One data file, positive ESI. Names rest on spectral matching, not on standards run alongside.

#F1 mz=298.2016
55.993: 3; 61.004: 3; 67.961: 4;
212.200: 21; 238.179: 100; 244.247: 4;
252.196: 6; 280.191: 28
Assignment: Likely formula C16H27NO4 ([M+H]+, ion C16H28NO4+). (p = 0.97). Retention 61.6 min.
Fragment ions: 280.191 = C16H26NO3+ | 252.196 = C15H26NO2+ | 238.179 = C14H24NO2+ | 212.200 = C13H26NO+

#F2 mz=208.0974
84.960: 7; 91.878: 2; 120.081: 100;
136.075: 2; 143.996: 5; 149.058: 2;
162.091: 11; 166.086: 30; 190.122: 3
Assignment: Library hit: N-acetylphenylalanine; C11H13NO3; [M+H]+; CC(=O)NC(Cc1ccccc1)C(=O)O. Stereochemistry is not determined. Class: Carboxylic acids and derivatives. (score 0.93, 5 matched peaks). Retention 61.6 min.
Fragment ions: 166.086 = C9H12NO2+ | 162.091 = C10H12NO+ | 149.058 = C9H9O2+ (piece *C(Cc1ccccc1)C(=O)O) | 120.081 = C8H10N+ phenylalanine immonium

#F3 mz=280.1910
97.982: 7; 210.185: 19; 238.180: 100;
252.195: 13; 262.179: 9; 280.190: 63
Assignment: The ion is C16H26NO3+. (p = 0.99). Retention 61.6 min.
Fragment ions: 280.190 = precursor | 262.179 = C16H24NO2+ | 252.195 = C15H26NO2+ | 238.180 = C14H24NO2+ | 210.185 = C13H24NO+

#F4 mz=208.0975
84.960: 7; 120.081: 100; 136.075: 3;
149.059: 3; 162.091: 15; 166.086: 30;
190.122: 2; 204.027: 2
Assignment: C11H13NO3, seen as [M+H]+. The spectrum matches N-acetylphenylalanine, CC(=O)NC(Cc1ccccc1)C(=O)O (MSI level 2). A positional isomer or stereoisomer could give the same spectrum. Belongs to Organic acids and derivatives > Carboxylic acids and derivatives. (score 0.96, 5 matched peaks). Retention 61.6 min.
Fragment ions: 166.086 = C9H12NO2+ | 162.091 = C10H12NO+ | 149.059 = C9H9O2+ (piece *C(Cc1ccccc1)C(=O)O) | 120.081 = C8H10N+ phenylalanine immonium

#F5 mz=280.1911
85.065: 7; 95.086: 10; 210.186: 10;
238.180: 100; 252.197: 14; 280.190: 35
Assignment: The ion is C16H26NO3+. (p = 0.99). Retention 61.6 min.
Fragment ions: 280.190 = precursor | 252.197 = C15H26NO2+ | 238.180 = C14H24NO2+ | 210.186 = C13H24NO+ | 95.086 = C7H11+ | 85.065 = C5H9O+

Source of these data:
Sample origin: Streptomyces coelicolor
MS platform: Diones UltiMate 3000
Preparation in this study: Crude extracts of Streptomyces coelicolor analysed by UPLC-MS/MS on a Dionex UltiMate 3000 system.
Project: Streptomyces data August 2019
